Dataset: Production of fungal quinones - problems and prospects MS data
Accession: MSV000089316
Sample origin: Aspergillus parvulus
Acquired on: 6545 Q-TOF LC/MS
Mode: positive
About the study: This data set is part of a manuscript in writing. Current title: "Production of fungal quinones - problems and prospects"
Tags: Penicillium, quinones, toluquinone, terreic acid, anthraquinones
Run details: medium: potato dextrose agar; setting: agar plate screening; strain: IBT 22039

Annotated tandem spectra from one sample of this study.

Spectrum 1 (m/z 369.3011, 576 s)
mass = 71.084 | RelativeIntensity = 1000 | assignment = C5H11+
mass = 369.299 | RelativeIntensity = 900 | assignment = precursor
mass = 57.069 | RelativeIntensity = 828 | assignment = C4H9+
mass = 97.100 | RelativeIntensity = 471 | assignment = C7H13+
mass = 83.085 | RelativeIntensity = 336 | assignment = C6H11+
mass = 67.052 | RelativeIntensity = 302
mass = 81.069 | RelativeIntensity = 205 | assignment = C6H9+
mass = 85.100 | RelativeIntensity = 146 | assignment = C6H13+
mass = 285.281 | RelativeIntensity = 133
mass = 83.048 | RelativeIntensity = 124 | assignment = C5H7O+
mass = 103.075 | RelativeIntensity = 102 | assignment = C5H11O2+
mass = 327.076 | RelativeIntensity = 98
mass = 164.108 | RelativeIntensity = 84
mass = 101.062 | RelativeIntensity = 38
Call: Composition C22H41O4+; not identified further.
Ranked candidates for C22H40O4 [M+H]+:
  [(3S)-2-oxooxolan-3-yl] octadecanoate, CCCCCCCCCCCCCCCCCC(=O)OC1CCOC1=O, p=0.10
  other, p=0.90

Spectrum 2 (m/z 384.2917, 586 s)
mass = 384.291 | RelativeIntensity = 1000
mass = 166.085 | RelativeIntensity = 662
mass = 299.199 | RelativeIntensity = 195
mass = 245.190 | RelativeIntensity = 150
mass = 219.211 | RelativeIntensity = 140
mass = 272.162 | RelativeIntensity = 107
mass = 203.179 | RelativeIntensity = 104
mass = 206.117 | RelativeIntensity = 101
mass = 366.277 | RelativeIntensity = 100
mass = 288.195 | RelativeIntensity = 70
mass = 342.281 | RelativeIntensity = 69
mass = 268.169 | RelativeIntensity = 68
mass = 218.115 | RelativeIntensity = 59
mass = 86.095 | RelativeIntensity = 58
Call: Not annotated.

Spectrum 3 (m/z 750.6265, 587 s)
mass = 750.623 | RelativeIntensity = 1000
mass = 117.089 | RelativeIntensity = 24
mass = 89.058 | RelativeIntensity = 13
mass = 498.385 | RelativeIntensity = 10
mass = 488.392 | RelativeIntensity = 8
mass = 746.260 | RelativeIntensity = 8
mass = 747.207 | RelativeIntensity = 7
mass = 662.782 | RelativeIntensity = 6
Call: No confident match or formula.

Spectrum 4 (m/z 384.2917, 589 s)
mass = 166.085 | RelativeIntensity = 1000 | assignment = C9H12NO2+
mass = 57.068 | RelativeIntensity = 142
mass = 192.101 | RelativeIntensity = 134 | assignment = C11H14NO2+
mass = 59.047 | RelativeIntensity = 114
mass = 110.025 | RelativeIntensity = 105
mass = 133.100 | RelativeIntensity = 105 | assignment = C10H13+
mass = 107.086 | RelativeIntensity = 90 | assignment = C8H11+
mass = 203.178 | RelativeIntensity = 84 | assignment = C15H23+
mass = 162.090 | RelativeIntensity = 71 | assignment = C10H12NO+
mass = 93.069 | RelativeIntensity = 62 | assignment = C7H9+
mass = 201.160 | RelativeIntensity = 62
mass = 178.122 | RelativeIntensity = 61 | assignment = C11H16NO+
mass = 190.124 | RelativeIntensity = 58
mass = 95.084 | RelativeIntensity = 56
Call: Composition C25H38NO2+; not identified further.
Ranked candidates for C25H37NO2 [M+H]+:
  mer-A 2026B, CC=C(C)C(C)C(C)C=C(C)C=CCC(C)=CCc1[nH]c(OC)cc(=O)c1C, p=0.14
  CC=C(C)C1C(C)=CC2(C)CCCCC2C1C(=O)C1=CC(CC(C)C)NC1=O (in silico), p=0.03
  other, p=0.83

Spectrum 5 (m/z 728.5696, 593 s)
mass = 276.268 | RelativeIntensity = 1000 | assignment = C19H34N+
mass = 272.258 | RelativeIntensity = 221
mass = 97.100 | RelativeIntensity = 149 | assignment = C7H13+
mass = 69.069 | RelativeIntensity = 138 | assignment = C5H9+
mass = 259.241 | RelativeIntensity = 126 | assignment = C19H31+
mass = 56.049 | RelativeIntensity = 119 | assignment = C3H6N+
mass = 83.085 | RelativeIntensity = 115 | assignment = C6H11+
mass = 135.116 | RelativeIntensity = 110 | assignment = C10H15+
mass = 96.080 | RelativeIntensity = 110 | assignment = C6H10N+
mass = 121.100 | RelativeIntensity = 92 | assignment = C9H13+
mass = 71.084 | RelativeIntensity = 78 | assignment = C5H11+
mass = 368.318 | RelativeIntensity = 62
mass = 338.305 | RelativeIntensity = 60 | assignment = C21H40NO2+
mass = 532.509 | RelativeIntensity = 55
Call: [M+H]+ of HexCer 35:2;O3, C41H77NO9.

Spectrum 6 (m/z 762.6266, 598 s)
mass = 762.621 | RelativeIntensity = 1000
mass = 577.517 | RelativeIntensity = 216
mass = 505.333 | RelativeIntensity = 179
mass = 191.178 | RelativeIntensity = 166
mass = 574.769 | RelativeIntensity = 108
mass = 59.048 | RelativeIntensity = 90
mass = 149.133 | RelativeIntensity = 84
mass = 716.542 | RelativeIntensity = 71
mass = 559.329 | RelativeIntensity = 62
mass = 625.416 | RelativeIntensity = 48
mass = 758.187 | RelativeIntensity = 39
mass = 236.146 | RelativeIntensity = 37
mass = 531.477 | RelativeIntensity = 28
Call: No annotation.

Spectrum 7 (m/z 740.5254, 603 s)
mass = 599.503 | RelativeIntensity = 1000 | assignment = C39H67O4+
mass = 81.069 | RelativeIntensity = 659 | assignment = C6H9+
mass = 95.085 | RelativeIntensity = 445 | assignment = C7H11+
mass = 67.053 | RelativeIntensity = 357 | assignment = C5H7+
mass = 109.100 | RelativeIntensity = 266 | assignment = C8H13+
mass = 123.115 | RelativeIntensity = 252 | assignment = C9H15+
mass = 263.236 | RelativeIntensity = 227 | assignment = C18H31O+
mass = 69.069 | RelativeIntensity = 212 | assignment = C5H9+
mass = 44.048 | RelativeIntensity = 205 | assignment = C2H6N+
mass = 93.069 | RelativeIntensity = 187 | assignment = C7H9+
mass = 121.100 | RelativeIntensity = 150 | assignment = C9H13+
mass = 83.085 | RelativeIntensity = 139 | assignment = C6H11+
mass = 133.099 | RelativeIntensity = 123 | assignment = C10H13+
mass = 137.132 | RelativeIntensity = 121 | assignment = C10H17+
Call: [M+H]+ of PE 36:4, C41H74NO8P (rule-based lipid annotation). Sum composition; the individual chains are not resolved.

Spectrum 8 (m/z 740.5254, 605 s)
mass = 599.502 | RelativeIntensity = 1000 | assignment = C39H67O4+
mass = 81.069 | RelativeIntensity = 748 | assignment = C6H9+
mass = 95.084 | RelativeIntensity = 626
mass = 67.053 | RelativeIntensity = 580 | assignment = C5H7+
mass = 44.048 | RelativeIntensity = 384 | assignment = C2H6N+
mass = 69.069 | RelativeIntensity = 277 | assignment = C5H9+
mass = 263.236 | RelativeIntensity = 270 | assignment = C18H31O+
mass = 55.053 | RelativeIntensity = 219 | assignment = C4H7+
mass = 83.085 | RelativeIntensity = 217 | assignment = C6H11+
mass = 109.101 | RelativeIntensity = 212 | assignment = C8H13+
mass = 123.116 | RelativeIntensity = 183 | assignment = C9H15+
mass = 107.083 | RelativeIntensity = 181
mass = 306.280 | RelativeIntensity = 161
mass = 245.226 | RelativeIntensity = 157
Call: Lipid: PE 36:4 (C41H74NO8P, [M+H]+).

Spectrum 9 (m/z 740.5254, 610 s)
mass = 599.502 | RelativeIntensity = 1000 | assignment = C39H67O4+
mass = 81.069 | RelativeIntensity = 555 | assignment = C6H9+
mass = 95.084 | RelativeIntensity = 518 | assignment = C7H11+
mass = 67.053 | RelativeIntensity = 396
mass = 69.068 | RelativeIntensity = 326
mass = 109.100 | RelativeIntensity = 320 | assignment = C8H13+
mass = 263.237 | RelativeIntensity = 303 | assignment = C18H31O+
mass = 175.148 | RelativeIntensity = 243 | assignment = C13H19+
mass = 123.115 | RelativeIntensity = 240 | assignment = C9H15+
mass = 44.048 | RelativeIntensity = 218 | assignment = C2H6N+
mass = 97.100 | RelativeIntensity = 170 | assignment = C7H13+
mass = 149.130 | RelativeIntensity = 163
mass = 337.273 | RelativeIntensity = 137 | assignment = C21H37O3+
mass = 83.084 | RelativeIntensity = 136
Call: phosphatidylethanolamine; PE 36:4; C41H74NO8P; [M+H]+.

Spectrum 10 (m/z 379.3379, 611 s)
mass = 69.069 | RelativeIntensity = 1000 | assignment = C5H9+
mass = 57.068 | RelativeIntensity = 302
mass = 83.085 | RelativeIntensity = 216 | assignment = C6H11+
mass = 159.116 | RelativeIntensity = 163 | assignment = C12H15+
mass = 145.101 | RelativeIntensity = 94
mass = 125.131 | RelativeIntensity = 89 | assignment = C9H17+
mass = 173.132 | RelativeIntensity = 77 | assignment = C13H17+
mass = 149.133 | RelativeIntensity = 73
mass = 123.114 | RelativeIntensity = 73
mass = 109.100 | RelativeIntensity = 69 | assignment = C8H13+
mass = 201.164 | RelativeIntensity = 65
mass = 379.335 | RelativeIntensity = 59 | assignment = precursor
mass = 95.084 | RelativeIntensity = 57
mass = 81.069 | RelativeIntensity = 40
Call: Composition C28H43+; not identified further.
Ranked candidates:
  Ergosterol, CC(C)C(C)C=CC(C)C1CCC2C3=CC=C4CC(O)CCC4(C)C3CCC21C as [M+H-H2O]+, p=0.26
  CC(C)C(C)C=CC(C)C1CCC2C3C(O)C=C4CC(O)CCC4(C)C3CCC12C as [M+H-2H2O]+, p=0.08
  CC1=C(C=CC2=CCCC3(C)C2CCC3C(C)C=CC(C)C(C)C)CC(O)CC1 as [M+H-H2O]+, p=0.04
  ergosta-7,22-diene-3beta,6beta-diol, CC(C)C(C)C=CC(C)C1CCC2C3=CC(O)C4CC(O)CCC4(C)C3CCC21C as [M+H-2H2O]+, p=0.03
  other, p=0.59

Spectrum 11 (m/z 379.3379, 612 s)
mass = 379.336 | RelativeIntensity = 1000 | assignment = precursor
mass = 69.068 | RelativeIntensity = 936 | assignment = C5H9+
mass = 57.068 | RelativeIntensity = 603
mass = 125.132 | RelativeIntensity = 480 | assignment = C9H17+
mass = 253.194 | RelativeIntensity = 368 | assignment = C19H25+
mass = 83.084 | RelativeIntensity = 300 | assignment = C6H11+
mass = 159.115 | RelativeIntensity = 252 | assignment = C12H15+
mass = 145.100 | RelativeIntensity = 198 | assignment = C11H13+
mass = 295.241 | RelativeIntensity = 167 | assignment = C22H31+ (loss of C6H12)
mass = 71.085 | RelativeIntensity = 165 | assignment = C5H11+
mass = 309.255 | RelativeIntensity = 158 | assignment = C23H33+ (loss of C5H10)
mass = 121.100 | RelativeIntensity = 99 | assignment = C9H13+
mass = 173.132 | RelativeIntensity = 88 | assignment = C13H17+
mass = 67.053 | RelativeIntensity = 80 | assignment = C5H7+
Call: Composition C28H43+; not identified further. Class: Steroids and steroid derivatives.
Ranked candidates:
  Ergosterol, CC(C)C(C)C=CC(C)C1CCC2C3=CC=C4CC(O)CCC4(C)C3CCC21C as [M+H-H2O]+, p=0.26
  CC(C)C(C)C=CC(C)C1CCC2C3C(O)C=C4CC(O)CCC4(C)C3CCC12C as [M+H-2H2O]+, p=0.08
  CC1=C(C=CC2=CCCC3(C)C2CCC3C(C)C=CC(C)C(C)C)CC(O)CC1 as [M+H-H2O]+, p=0.04
  ergosta-7,22-diene-3beta,6beta-diol, CC(C)C(C)C=CC(C)C1CCC2C3=CC(O)C4CC(O)CCC4(C)C3CCC21C as [M+H-2H2O]+, p=0.03
  other, p=0.59

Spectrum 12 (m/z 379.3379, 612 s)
mass = 69.068 | RelativeIntensity = 1000 | assignment = C5H9+
mass = 83.085 | RelativeIntensity = 547 | assignment = C6H11+
mass = 57.068 | RelativeIntensity = 438
mass = 253.196 | RelativeIntensity = 139
mass = 159.116 | RelativeIntensity = 125 | assignment = C12H15+
mass = 173.132 | RelativeIntensity = 103 | assignment = C13H17+
mass = 213.163 | RelativeIntensity = 91 | assignment = C16H21+
mass = 145.100 | RelativeIntensity = 90 | assignment = C11H13+
mass = 119.085 | RelativeIntensity = 87 | assignment = C9H11+
mass = 187.147 | RelativeIntensity = 79 | assignment = C14H19+
mass = 379.333 | RelativeIntensity = 74 | assignment = precursor
mass = 95.084 | RelativeIntensity = 71 | assignment = C7H11+
mass = 125.132 | RelativeIntensity = 70 | assignment = C9H17+
mass = 81.069 | RelativeIntensity = 66 | assignment = C6H9+
Call: Composition C28H43+; not identified further. Class: Steroids and steroid derivatives.
Ranked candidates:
  Ergosterol, CC(C)C(C)C=CC(C)C1CCC2C3=CC=C4CC(O)CCC4(C)C3CCC21C as [M+H-H2O]+, p=0.26
  CC(C)C(C)C=CC(C)C1CCC2C3C(O)C=C4CC(O)CCC4(C)C3CCC12C as [M+H-2H2O]+, p=0.08
  CC1=C(C=CC2=CCCC3(C)C2CCC3C(C)C=CC(C)C(C)C)CC(O)CC1 as [M+H-H2O]+, p=0.04
  ergosta-7,22-diene-3beta,6beta-diol, CC(C)C(C)C=CC(C)C1CCC2C3=CC(O)C4CC(O)CCC4(C)C3CCC21C as [M+H-2H2O]+, p=0.03
  other, p=0.59

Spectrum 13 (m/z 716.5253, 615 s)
mass = 575.503 | RelativeIntensity = 1000
mass = 81.069 | RelativeIntensity = 643 | assignment = C6H9+
mass = 95.084 | RelativeIntensity = 597 | assignment = C7H11+
mass = 57.069 | RelativeIntensity = 496 | assignment = C4H9+
mass = 109.100 | RelativeIntensity = 408 | assignment = C8H13+
mass = 44.048 | RelativeIntensity = 405 | assignment = C2H6N+
mass = 71.085 | RelativeIntensity = 402 | assignment = C5H11+
mass = 67.053 | RelativeIntensity = 333 | assignment = C5H7+
mass = 123.116 | RelativeIntensity = 289 | assignment = C9H15+
mass = 85.100 | RelativeIntensity = 246 | assignment = C6H13+
mass = 83.085 | RelativeIntensity = 246 | assignment = C6H11+
mass = 69.069 | RelativeIntensity = 194 | assignment = C5H9+
mass = 43.053 | RelativeIntensity = 159 | assignment = C3H7+
mass = 97.100 | RelativeIntensity = 159 | assignment = C7H13+
Call: Fragments are those of a phosphatidylethanolamine. Mass fits PE 34:2, C39H74NO8P, as [M+H]+.

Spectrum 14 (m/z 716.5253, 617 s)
mass = 575.504 | RelativeIntensity = 1000
mass = 95.084 | RelativeIntensity = 605 | assignment = C7H11+
mass = 57.068 | RelativeIntensity = 548 | assignment = C4H9+
mass = 81.069 | RelativeIntensity = 506 | assignment = C6H9+
mass = 109.100 | RelativeIntensity = 346 | assignment = C8H13+
mass = 71.084 | RelativeIntensity = 326 | assignment = C5H11+
mass = 44.048 | RelativeIntensity = 318 | assignment = C2H6N+
mass = 67.053 | RelativeIntensity = 256 | assignment = C5H7+
mass = 83.085 | RelativeIntensity = 229 | assignment = C6H11+
mass = 85.101 | RelativeIntensity = 214 | assignment = C6H13+
mass = 123.115 | RelativeIntensity = 204 | assignment = C9H15+
mass = 69.068 | RelativeIntensity = 183 | assignment = C5H9+
mass = 97.100 | RelativeIntensity = 135 | assignment = C7H13+
mass = 263.237 | RelativeIntensity = 131
Call: Fragments are those of a phosphatidylethanolamine. Mass fits PE 34:2, C39H74NO8P, as [M+H]+. Only the total of carbons and double bonds is known.

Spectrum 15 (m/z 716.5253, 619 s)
mass = 575.504 | RelativeIntensity = 1000
mass = 81.069 | RelativeIntensity = 787 | assignment = C6H9+
mass = 57.068 | RelativeIntensity = 560 | assignment = C4H9+
mass = 44.048 | RelativeIntensity = 522 | assignment = C2H6N+
mass = 95.084 | RelativeIntensity = 520 | assignment = C7H11+
mass = 67.053 | RelativeIntensity = 476 | assignment = C5H7+
mass = 85.101 | RelativeIntensity = 409 | assignment = C6H13+
mass = 71.085 | RelativeIntensity = 402 | assignment = C5H11+
mass = 109.100 | RelativeIntensity = 307 | assignment = C8H13+
mass = 97.100 | RelativeIntensity = 298 | assignment = C7H13+
mass = 83.084 | RelativeIntensity = 250 | assignment = C6H11+
mass = 263.237 | RelativeIntensity = 222 | assignment = C18H31O+
mass = 123.115 | RelativeIntensity = 205 | assignment = C9H15+
mass = 313.274 | RelativeIntensity = 188 | assignment = C22H35N+•
Call: [M+H]+ of PE 34:2, C39H74NO8P (rule-based lipid annotation). Only the total of carbons and double bonds is known.

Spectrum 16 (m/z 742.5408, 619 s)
mass = 601.520 | RelativeIntensity = 1000
mass = 95.084 | RelativeIntensity = 483 | assignment = C7H11+
mass = 81.069 | RelativeIntensity = 404 | assignment = C6H9+
mass = 67.053 | RelativeIntensity = 267 | assignment = C5H7+
mass = 109.100 | RelativeIntensity = 250 | assignment = C8H13+
mass = 83.085 | RelativeIntensity = 248 | assignment = C6H11+
mass = 135.116 | RelativeIntensity = 243 | assignment = C10H15+
mass = 44.048 | RelativeIntensity = 226 | assignment = C2H6N+
mass = 121.100 | RelativeIntensity = 209 | assignment = C9H13+
mass = 97.100 | RelativeIntensity = 160 | assignment = C7H13+
mass = 265.253 | RelativeIntensity = 138
mass = 69.069 | RelativeIntensity = 133 | assignment = C5H9+
mass = 123.116 | RelativeIntensity = 113 | assignment = C9H15+
mass = 602.523 | RelativeIntensity = 94
Call: [M+H]+ of PE 36:3, C41H76NO8P (rule-based lipid annotation).

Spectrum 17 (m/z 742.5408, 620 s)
mass = 601.518 | RelativeIntensity = 1000 | assignment = C39H69O4+
mass = 81.069 | RelativeIntensity = 512 | assignment = C6H9+
mass = 95.084 | RelativeIntensity = 439 | assignment = C7H11+
mass = 67.054 | RelativeIntensity = 273 | assignment = C5H7+
mass = 109.099 | RelativeIntensity = 243
mass = 97.100 | RelativeIntensity = 196 | assignment = C7H13+
mass = 44.048 | RelativeIntensity = 179 | assignment = C2H6N+
mass = 83.084 | RelativeIntensity = 176 | assignment = C6H11+
mass = 135.116 | RelativeIntensity = 162 | assignment = C10H15+
mass = 121.100 | RelativeIntensity = 155 | assignment = C9H13+
mass = 123.116 | RelativeIntensity = 154 | assignment = C9H15+
mass = 69.068 | RelativeIntensity = 150 | assignment = C5H9+
mass = 149.131 | RelativeIntensity = 146 | assignment = C11H17+
mass = 265.253 | RelativeIntensity = 134
Call: Fragments are those of a phosphatidylethanolamine. Mass fits PE 36:3, C41H76NO8P, as [M+H]+.

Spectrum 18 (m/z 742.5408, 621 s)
mass = 601.519 | RelativeIntensity = 1000
mass = 95.084 | RelativeIntensity = 385 | assignment = C7H11+
mass = 81.069 | RelativeIntensity = 373 | assignment = C6H9+
mass = 109.100 | RelativeIntensity = 307 | assignment = C8H13+
mass = 67.053 | RelativeIntensity = 252 | assignment = C5H7+
mass = 69.068 | RelativeIntensity = 221
mass = 44.048 | RelativeIntensity = 197 | assignment = C2H6N+
mass = 121.101 | RelativeIntensity = 183 | assignment = C9H13+
mass = 263.237 | RelativeIntensity = 177
mass = 83.084 | RelativeIntensity = 168 | assignment = C6H11+
mass = 97.100 | RelativeIntensity = 138 | assignment = C7H13+
mass = 339.288 | RelativeIntensity = 121 | assignment = C21H39O3+
mass = 93.068 | RelativeIntensity = 114 | assignment = C7H9+
mass = 107.084 | RelativeIntensity = 111
Call: phosphatidylethanolamine; PE 36:3; C41H76NO8P; [M+H]+. Sum composition; the individual chains are not resolved.

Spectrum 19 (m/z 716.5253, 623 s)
mass = 575.504 | RelativeIntensity = 1000
mass = 81.069 | RelativeIntensity = 710 | assignment = C6H9+
mass = 95.084 | RelativeIntensity = 444 | assignment = C7H11+
mass = 67.053 | RelativeIntensity = 358 | assignment = C5H7+
mass = 83.085 | RelativeIntensity = 334 | assignment = C6H11+
mass = 71.084 | RelativeIntensity = 333 | assignment = C5H11+
mass = 123.114 | RelativeIntensity = 300
mass = 44.048 | RelativeIntensity = 286 | assignment = C2H6N+
mass = 109.099 | RelativeIntensity = 271
mass = 306.278 | RelativeIntensity = 247 | assignment = C20H36NO+
mass = 576.505 | RelativeIntensity = 190
mass = 93.068 | RelativeIntensity = 189
mass = 137.132 | RelativeIntensity = 187 | assignment = C10H17+
mass = 239.236 | RelativeIntensity = 180 | assignment = C16H31O+
Call: Level 3: PE 34:2 | C39H74NO8P | [M+H]+.

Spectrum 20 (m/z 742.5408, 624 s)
mass = 601.519 | RelativeIntensity = 1000
mass = 81.069 | RelativeIntensity = 435 | assignment = C6H9+
mass = 109.099 | RelativeIntensity = 421 | assignment = C8H13+
mass = 265.251 | RelativeIntensity = 283 | assignment = C18H33O+
mass = 95.085 | RelativeIntensity = 233 | assignment = C7H11+
mass = 306.278 | RelativeIntensity = 226 | assignment = C20H36NO+
mass = 44.048 | RelativeIntensity = 220 | assignment = C2H6N+
mass = 67.054 | RelativeIntensity = 215 | assignment = C5H7+
mass = 69.068 | RelativeIntensity = 194 | assignment = C5H9+
mass = 83.084 | RelativeIntensity = 189 | assignment = C6H11+
mass = 121.100 | RelativeIntensity = 189 | assignment = C9H13+
mass = 135.116 | RelativeIntensity = 185 | assignment = C10H15+
mass = 97.100 | RelativeIntensity = 173 | assignment = C7H13+
mass = 133.100 | RelativeIntensity = 167 | assignment = C10H13+
Call: Fragments are those of a phosphatidylethanolamine. Mass fits PE 36:3, C41H76NO8P, as [M+H]+.

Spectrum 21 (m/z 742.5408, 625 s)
mass = 601.517 | RelativeIntensity = 1000 | assignment = C39H69O4+
mass = 81.069 | RelativeIntensity = 322 | assignment = C6H9+
mass = 95.084 | RelativeIntensity = 304 | assignment = C7H11+
mass = 83.085 | RelativeIntensity = 292 | assignment = C6H11+
mass = 93.069 | RelativeIntensity = 231 | assignment = C7H9+
mass = 265.252 | RelativeIntensity = 203 | assignment = C18H33O+
mass = 57.068 | RelativeIntensity = 181
mass = 67.053 | RelativeIntensity = 154 | assignment = C5H7+
mass = 55.053 | RelativeIntensity = 136
mass = 97.100 | RelativeIntensity = 132 | assignment = C7H13+
mass = 109.099 | RelativeIntensity = 128 | assignment = C8H13+
mass = 44.049 | RelativeIntensity = 110 | assignment = C2H6N+
mass = 69.069 | RelativeIntensity = 107 | assignment = C5H9+
mass = 137.132 | RelativeIntensity = 86 | assignment = C10H17+
Call: Lipid: PE 36:3 (C41H76NO8P, [M+H]+).

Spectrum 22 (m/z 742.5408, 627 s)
mass = 601.517 | RelativeIntensity = 1000 | assignment = C39H69O4+
mass = 121.101 | RelativeIntensity = 396 | assignment = C9H13+
mass = 109.099 | RelativeIntensity = 374
mass = 95.084 | RelativeIntensity = 364
mass = 265.252 | RelativeIntensity = 363 | assignment = C18H33O+
mass = 44.048 | RelativeIntensity = 311 | assignment = C2H6N+
mass = 57.068 | RelativeIntensity = 301
mass = 67.052 | RelativeIntensity = 271
mass = 81.069 | RelativeIntensity = 229 | assignment = C6H9+
mass = 263.237 | RelativeIntensity = 201
mass = 137.131 | RelativeIntensity = 182 | assignment = C10H17+
mass = 69.068 | RelativeIntensity = 179
mass = 107.084 | RelativeIntensity = 154 | assignment = C8H11+
mass = 337.273 | RelativeIntensity = 151 | assignment = C21H37O3+
Call: phosphatidylethanolamine; PE 36:3; C41H76NO8P; [M+H]+.

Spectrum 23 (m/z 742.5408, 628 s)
mass = 601.518 | RelativeIntensity = 1000 | assignment = C39H69O4+
mass = 109.100 | RelativeIntensity = 393 | assignment = C8H13+
mass = 69.068 | RelativeIntensity = 330
mass = 81.069 | RelativeIntensity = 276 | assignment = C6H9+
mass = 121.100 | RelativeIntensity = 206 | assignment = C9H13+
mass = 67.053 | RelativeIntensity = 201 | assignment = C5H7+
mass = 91.052 | RelativeIntensity = 200
mass = 93.069 | RelativeIntensity = 200 | assignment = C7H9+
mass = 111.117 | RelativeIntensity = 189 | assignment = C8H15+
mass = 83.084 | RelativeIntensity = 185 | assignment = C6H11+
mass = 57.068 | RelativeIntensity = 173
mass = 149.132 | RelativeIntensity = 168 | assignment = C11H17+
mass = 95.084 | RelativeIntensity = 164 | assignment = C7H11+
mass = 247.243 | RelativeIntensity = 106
Call: phosphatidylethanolamine; PE 36:3; C41H76NO8P; [M+H]+.

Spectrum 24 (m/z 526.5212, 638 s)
mass = 283.262 | RelativeIntensity = 1000 | assignment = C18H35O2+
mass = 88.075 | RelativeIntensity = 679
mass = 43.054 | RelativeIntensity = 340 | assignment = C3H7+
mass = 57.069 | RelativeIntensity = 204 | assignment = C4H9+
mass = 270.278 | RelativeIntensity = 200 | assignment = C17H36NO+
mass = 71.084 | RelativeIntensity = 152 | assignment = C5H11+
mass = 102.090 | RelativeIntensity = 115
mass = 85.099 | RelativeIntensity = 114
mass = 158.152 | RelativeIntensity = 105 | assignment = C9H20NO+
mass = 70.064 | RelativeIntensity = 85
mass = 97.100 | RelativeIntensity = 69 | assignment = C7H13+
mass = 106.084 | RelativeIntensity = 55
mass = 95.086 | RelativeIntensity = 39
mass = 283.323 | RelativeIntensity = 36
Call: Composition C33H68NO3+; not identified further.

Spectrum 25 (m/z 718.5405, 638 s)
mass = 577.518 | RelativeIntensity = 1000 | assignment = C37H69O4+
mass = 57.070 | RelativeIntensity = 819 | assignment = C4H9+
mass = 95.084 | RelativeIntensity = 750 | assignment = C7H11+
mass = 109.099 | RelativeIntensity = 558
mass = 97.100 | RelativeIntensity = 552 | assignment = C7H13+
mass = 81.069 | RelativeIntensity = 517 | assignment = C6H9+
mass = 123.115 | RelativeIntensity = 507 | assignment = C9H15+
mass = 85.101 | RelativeIntensity = 483 | assignment = C6H13+
mass = 71.084 | RelativeIntensity = 433 | assignment = C5H11+
mass = 83.085 | RelativeIntensity = 400 | assignment = C6H11+
mass = 43.053 | RelativeIntensity = 387 | assignment = C3H7+
mass = 718.549 | RelativeIntensity = 306
mass = 93.068 | RelativeIntensity = 279 | assignment = C7H9+
mass = 44.048 | RelativeIntensity = 277 | assignment = C2H6N+
Call: PE 34:1, C39H76NO8P, [M+H]+; phosphatidylethanolamine by its class-specific fragments. Only the total of carbons and double bonds is known.

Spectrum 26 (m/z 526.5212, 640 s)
mass = 88.075 | RelativeIntensity = 1000
mass = 283.262 | RelativeIntensity = 638 | assignment = C18H35O2+
mass = 270.277 | RelativeIntensity = 322 | assignment = C17H36NO+
mass = 57.069 | RelativeIntensity = 250 | assignment = C4H9+
mass = 106.084 | RelativeIntensity = 188
mass = 45.033 | RelativeIntensity = 128 | assignment = C2H5O+
mass = 43.053 | RelativeIntensity = 105 | assignment = C3H7+
mass = 71.085 | RelativeIntensity = 103 | assignment = C5H11+
mass = 44.048 | RelativeIntensity = 101
mass = 298.309 | RelativeIntensity = 93 | assignment = C19H40NO+
mass = 135.117 | RelativeIntensity = 92 | assignment = C10H15+
mass = 73.028 | RelativeIntensity = 90 | assignment = C3H5O2+
mass = 284.268 | RelativeIntensity = 78
mass = 109.099 | RelativeIntensity = 68
Call: Composition C33H68NO3+; not identified further.

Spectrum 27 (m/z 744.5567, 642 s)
mass = 603.532 | RelativeIntensity = 1000 | assignment = C39H71O4+
mass = 81.069 | RelativeIntensity = 415 | assignment = C6H9+
mass = 57.068 | RelativeIntensity = 332 | assignment = C4H9+
mass = 71.085 | RelativeIntensity = 307 | assignment = C5H11+
mass = 89.058 | RelativeIntensity = 275
mass = 85.101 | RelativeIntensity = 230 | assignment = C6H13+
mass = 111.115 | RelativeIntensity = 170 | assignment = C8H15+
mass = 57.032 | RelativeIntensity = 163 | assignment = C3H5O+
mass = 265.254 | RelativeIntensity = 161
mass = 67.053 | RelativeIntensity = 156
mass = 149.132 | RelativeIntensity = 150 | assignment = C11H17+
mass = 135.114 | RelativeIntensity = 135
mass = 55.053 | RelativeIntensity = 125 | assignment = C4H7+
mass = 44.048 | RelativeIntensity = 107 | assignment = C2H6N+
Call: PE 36:2, C41H78NO8P, [M+H]+; phosphatidylethanolamine by its class-specific fragments. Only the total of carbons and double bonds is known.

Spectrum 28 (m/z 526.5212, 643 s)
mass = 283.262 | RelativeIntensity = 1000 | assignment = C18H35O2+
mass = 88.075 | RelativeIntensity = 785
mass = 57.069 | RelativeIntensity = 486 | assignment = C4H9+
mass = 270.280 | RelativeIntensity = 372
mass = 59.049 | RelativeIntensity = 294 | assignment = C3H7O+
mass = 45.033 | RelativeIntensity = 230 | assignment = C2H5O+
mass = 71.084 | RelativeIntensity = 229 | assignment = C5H11+
mass = 55.052 | RelativeIntensity = 185
mass = 85.099 | RelativeIntensity = 133
mass = 106.085 | RelativeIntensity = 128
mass = 70.064 | RelativeIntensity = 116
mass = 101.058 | RelativeIntensity = 83 | assignment = C5H9O2+
mass = 288.289 | RelativeIntensity = 82 | assignment = C17H38NO2+
mass = 97.099 | RelativeIntensity = 76
Call: Composition C33H68NO3+; not identified further.

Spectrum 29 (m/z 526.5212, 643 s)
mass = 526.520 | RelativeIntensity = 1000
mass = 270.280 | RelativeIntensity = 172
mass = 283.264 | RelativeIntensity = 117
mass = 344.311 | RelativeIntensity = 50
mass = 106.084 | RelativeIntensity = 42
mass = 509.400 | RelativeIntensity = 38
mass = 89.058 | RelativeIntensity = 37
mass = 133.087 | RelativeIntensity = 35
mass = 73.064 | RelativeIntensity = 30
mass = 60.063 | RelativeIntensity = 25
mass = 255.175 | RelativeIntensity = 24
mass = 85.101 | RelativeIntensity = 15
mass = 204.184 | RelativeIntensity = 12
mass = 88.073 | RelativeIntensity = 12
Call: No annotation.

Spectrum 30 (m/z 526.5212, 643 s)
mass = 283.263 | RelativeIntensity = 1000 | assignment = C18H35O2+
mass = 88.075 | RelativeIntensity = 951
mass = 57.068 | RelativeIntensity = 643
mass = 70.065 | RelativeIntensity = 270
mass = 270.279 | RelativeIntensity = 255
mass = 106.084 | RelativeIntensity = 200
mass = 67.052 | RelativeIntensity = 172
mass = 103.074 | RelativeIntensity = 169 | assignment = C5H11O2+
mass = 85.101 | RelativeIntensity = 156 | assignment = C6H13+
mass = 44.048 | RelativeIntensity = 134
mass = 71.084 | RelativeIntensity = 114 | assignment = C5H11+
mass = 43.053 | RelativeIntensity = 111 | assignment = C3H7+
mass = 97.101 | RelativeIntensity = 102 | assignment = C7H13+
mass = 42.033 | RelativeIntensity = 90
Call: Composition C33H68NO3+; not identified further.

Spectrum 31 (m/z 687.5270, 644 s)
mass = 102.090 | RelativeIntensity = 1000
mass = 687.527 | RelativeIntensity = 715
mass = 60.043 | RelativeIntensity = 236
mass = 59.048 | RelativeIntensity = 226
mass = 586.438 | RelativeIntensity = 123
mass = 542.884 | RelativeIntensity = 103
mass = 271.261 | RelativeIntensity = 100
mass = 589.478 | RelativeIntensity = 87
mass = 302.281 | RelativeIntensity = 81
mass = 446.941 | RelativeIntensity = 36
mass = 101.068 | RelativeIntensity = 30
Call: No confident match or formula.

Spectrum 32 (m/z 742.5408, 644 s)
mass = 742.536 | RelativeIntensity = 1000 | assignment = precursor
mass = 601.520 | RelativeIntensity = 655
mass = 44.048 | RelativeIntensity = 309
mass = 580.911 | RelativeIntensity = 161
mass = 602.514 | RelativeIntensity = 88
mass = 321.077 | RelativeIntensity = 80
mass = 81.029 | RelativeIntensity = 76
mass = 329.304 | RelativeIntensity = 50 | assignment = C20H41O3+
mass = 88.072 | RelativeIntensity = 39
mass = 602.624 | RelativeIntensity = 37
mass = 601.826 | RelativeIntensity = 36
mass = 59.057 | RelativeIntensity = 32
mass = 601.867 | RelativeIntensity = 20
Call: Lipid: PE 36:3 (C41H76NO8P, [M+H]+). Sum composition; the individual chains are not resolved.

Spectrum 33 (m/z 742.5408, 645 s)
mass = 59.048 | RelativeIntensity = 1000 | assignment = C3H7O+
mass = 601.517 | RelativeIntensity = 533 | assignment = C39H69O4+
mass = 111.119 | RelativeIntensity = 379
mass = 114.134 | RelativeIntensity = 306
mass = 265.249 | RelativeIntensity = 201 | assignment = C18H33O+
mass = 125.132 | RelativeIntensity = 138 | assignment = C9H17+
mass = 60.043 | RelativeIntensity = 122
mass = 135.117 | RelativeIntensity = 115
mass = 625.410 | RelativeIntensity = 113
mass = 45.031 | RelativeIntensity = 101
mass = 596.700 | RelativeIntensity = 85
mass = 421.343 | RelativeIntensity = 82
mass = 512.425 | RelativeIntensity = 79 | assignment = C30H58NO5+
mass = 43.017 | RelativeIntensity = 75 | assignment = C2H3O+
Call: PE 36:3, C41H76NO8P, [M+H]+; phosphatidylethanolamine by its class-specific fragments.
